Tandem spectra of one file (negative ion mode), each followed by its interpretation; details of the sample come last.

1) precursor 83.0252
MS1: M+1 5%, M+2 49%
83.025 100 precursor
41.015 35
41.999 11 CNO- loss of C2H3N
40.019 9 C2H2N- loss of HNCO
40.007 6
68.002 6 C2N2O-•
67.047 2
What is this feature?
Composition C3H3N2O-; not identified further. Eluted at 1180 s. CE 77.

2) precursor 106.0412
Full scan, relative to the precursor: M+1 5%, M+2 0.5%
106.041 100 precursor
41.015 30
65.015 7 C3HN2- loss of C2H3N
64.019 4 C4H2N- loss of CH2N2
Identity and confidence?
C5H4N3-; most likely C5H5N3 as [M-H]-. No structure assigned. Eluted at 1181 s. CE 77.

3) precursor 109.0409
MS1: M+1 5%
109.041 100 precursor
67.030 87 C3H3N2- loss of C2H2O
41.999 44 CNO- loss of C4H5N
50.004 31 C3N- loss of C2H5NO
82.030 26 C4H4NO- loss of HCN
58.030 23
Identity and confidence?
Composition C5H5N2O-; not identified further. Eluted at 1182 s. CE 77.

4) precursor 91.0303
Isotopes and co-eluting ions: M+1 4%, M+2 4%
91.030 100 precursor
50.004 22 C3N- loss of C2H3N
64.020 11 C4H2N- loss of HCN
64.006 5 C3N2-•
40.019 4
Best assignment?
C5H3N2-; most likely C5H4N2 as [M-H]-. No structure assigned. Eluted at 1182 s. CE 77.
Structure candidates for C5H4N2 [M-H]-, most likely first: Pyrrole-2-carbonitrile, N#Cc1ccc[nH]1 0.16; 1H-pyrrole-3-carbonitrile, N#Cc1cc[nH]c1 0.06; something else 0.78

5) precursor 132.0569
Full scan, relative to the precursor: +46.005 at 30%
91.030 100 C5H3N2- loss of C2H3N
67.030 85 C3H3N2- loss of C4H3N
132.057 73 precursor
40.019 57 C2H2N- loss of C5H4N2
50.004 54 C3N- loss of C4H6N2
65.015 47 C3HN2- loss of C4H5N
Identity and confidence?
C7H6N3-; most likely C7H7N3 as [M-H]-. No structure assigned. Eluted at 1183 s. CE 77.

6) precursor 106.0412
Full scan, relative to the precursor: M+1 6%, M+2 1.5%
41.015 100
106.041 73 precursor
65.015 12 C3HN2- loss of C2H3N
64.019 5 C4H2N- loss of CH2N2
Identity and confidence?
C5H4N3-; most likely C5H5N3 as [M-H]-. No structure assigned. Eluted at 1184 s. CE 77.

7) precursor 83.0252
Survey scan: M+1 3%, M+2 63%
83.025 100 precursor
41.015 36
41.999 16 CNO- loss of C2H3N
40.019 7 C2H2N- loss of HNCO
68.002 5 C2N2O-•
Identity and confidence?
Composition C3H3N2O-; not identified further. Eluted at 1184 s. CE 77.

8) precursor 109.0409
67.030 100 C3H3N2- loss of C2H2O
109.041 49 precursor
82.030 21 C4H4NO- loss of HCN
50.004 11 C3N- loss of C2H5NO
58.030 10
41.999 8 CNO- loss of C4H5N
68.015 5 C3H2NO- loss of C2H3N
96.064 4
53.076 4
What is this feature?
C5H5N2O-; most likely C5H6N2O as [M-H]-. No structure assigned. Eluted at 1186 s. CE 77.
Structure candidates for C5H6N2O [M-H]-, most likely first: N-[(Z)-2-cyanoethenyl]acetamide, CC(=O)NC=CC#N 0.31; N-(1-cyanoethenyl)acetamide, C=C(C#N)NC(C)=O 0.12; 1-Acetylimidazole, CC(=O)n1ccnc1 0.04; something else 0.53

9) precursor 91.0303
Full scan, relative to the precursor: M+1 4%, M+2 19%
91.030 100 precursor
50.004 36 C3N- loss of C2H3N
64.020 17 C4H2N- loss of HCN
40.019 15
Identity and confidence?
Composition C5H3N2-; not identified further. Eluted at 1186 s. CE 77.

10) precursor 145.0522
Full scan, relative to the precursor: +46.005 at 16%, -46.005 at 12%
118.041 100 C6H4N3- loss of HCN
145.052 58 precursor
65.015 19 C3HN2- loss of C4H4N2
57.082 12
47.974 11
Which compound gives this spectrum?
Composition C7H5N4-; not identified further. Eluted at 1186 s. CE 77.

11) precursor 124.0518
82.041 100 C3H4N3- loss of C2H2O
41.015 85
82.030 69 C4H4NO- loss of CH2N2
124.052 55 precursor
Annotation?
Composition C5H6N3O-; not identified further. Eluted at 1186 s. CE 77.

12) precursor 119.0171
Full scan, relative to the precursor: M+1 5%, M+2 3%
119.017 100 precursor
76.970 66 CHO2S- loss of C3H6
60.975 15 CHOS- loss of C3H6O
59.967 10
101.007 9 C4H5OS- loss of H2O
94.981 5
48.004 3
Identity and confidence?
Tentative composition C4H7O2S-. Likely class: Sulfonyls. Eluted at 1186 s. CE 77.

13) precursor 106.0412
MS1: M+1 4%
106.041 100 precursor
41.015 56
65.015 9 C3HN2- loss of C2H3N
64.019 6 C4H2N- loss of CH2N2
What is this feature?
C5H4N3-; most likely C5H5N3 as [M-H]-. No structure assigned. Eluted at 1187 s. CE 77.
Structure candidates for C5H5N3 [M-H]-, most likely first: 5-ethynyl-1H-imidazol-2-amine, C#Cc1cnc(N)[nH]1 0.10; CC(CC#N)=NC#N (in silico) 0.04; something else 0.86

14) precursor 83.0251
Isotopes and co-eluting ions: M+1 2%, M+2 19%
83.025 100 precursor
41.015 51
40.007 16
41.999 13 CNO- loss of C2H3N
40.019 12 C2H2N- loss of HNCO
65.015 5 C3HN2- loss of H2O
Best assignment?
Composition C3H3N2O-; not identified further. Eluted at 1187 s. CE 77.

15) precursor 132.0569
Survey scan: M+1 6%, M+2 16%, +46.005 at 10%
65.015 100 C3HN2- loss of C4H5N
132.057 78 precursor
40.020 49 C2H2N- loss of C5H4N2
50.004 44 C3N- loss of C4H6N2
78.905 44
91.031 42 C5H3N2- loss of C2H3N
89.013 40
Annotation?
C7H6N3-; most likely C7H7N3 as [M-H]-. No structure assigned. Eluted at 1188 s. CE 77.

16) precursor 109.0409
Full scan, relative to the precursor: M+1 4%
67.030 100 C3H3N2- loss of C2H2O
109.041 80 precursor
40.019 51 C2H2N- loss of C3H3NO
41.999 50 CNO- loss of C4H5N
65.015 39 C3HN2- loss of C2H4O
50.004 26 C3N- loss of C2H5NO
82.030 26 C4H4NO- loss of HCN
58.030 16
81.099 8
Which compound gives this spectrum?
C5H5N2O-; most likely C5H6N2O as [M-H]-. No structure assigned. Eluted at 1189 s. CE 77.
Structure candidates for C5H6N2O [M-H]-, most likely first: N-[(Z)-2-cyanoethenyl]acetamide, CC(=O)NC=CC#N 0.30; N-(1-cyanoethenyl)acetamide, C=C(C#N)NC(C)=O 0.08; something else 0.62

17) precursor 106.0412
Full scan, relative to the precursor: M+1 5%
106.041 100 precursor
41.015 57
65.015 11 C3HN2- loss of C2H3N
64.019 9 C4H2N- loss of CH2N2
Best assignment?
Composition C5H4N3-; not identified further. Eluted at 1191 s. CE 77.

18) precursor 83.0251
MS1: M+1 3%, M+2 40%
83.025 100 precursor
41.015 33
41.999 10 CNO- loss of C2H3N
40.019 6 C2H2N- loss of HNCO
40.007 6
Annotation?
C3H3N2O-; most likely C3H4N2O as [M-H]-. No structure assigned. Eluted at 1191 s. CE 77.
Structure candidates for C3H4N2O [M-H]-, most likely first: N-cyanoacetamide, CC(=O)NC#N 0.31; something else 0.69

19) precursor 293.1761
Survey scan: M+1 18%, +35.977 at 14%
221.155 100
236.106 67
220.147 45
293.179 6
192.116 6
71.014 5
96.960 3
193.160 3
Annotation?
Unassigned. Eluted at 1192 s. CE 77.

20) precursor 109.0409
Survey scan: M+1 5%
67.030 100 C3H3N2- loss of C2H2O
109.041 60 precursor
82.030 25 C4H4NO- loss of HCN
50.004 16 C3N- loss of C2H5NO
58.030 14
41.041 6
Identity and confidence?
C5H5N2O-; most likely C5H6N2O as [M-H]-. No structure assigned. Eluted at 1193 s. CE 77.
Structure candidates for C5H6N2O [M-H]-, most likely first: N-[(Z)-2-cyanoethenyl]acetamide, CC(=O)NC=CC#N 0.31; N-(1-cyanoethenyl)acetamide, C=C(C#N)NC(C)=O 0.12; 1-Acetylimidazole, CC(=O)n1ccnc1 0.04; something else 0.53

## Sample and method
Organism: Escherichia coli
MS platform: Thermo Orbitrap Exploris 240
Dose: 4x MIC
Material: bacterial cell pellet
Time: 0 h
Strain: clinical isolate
Title: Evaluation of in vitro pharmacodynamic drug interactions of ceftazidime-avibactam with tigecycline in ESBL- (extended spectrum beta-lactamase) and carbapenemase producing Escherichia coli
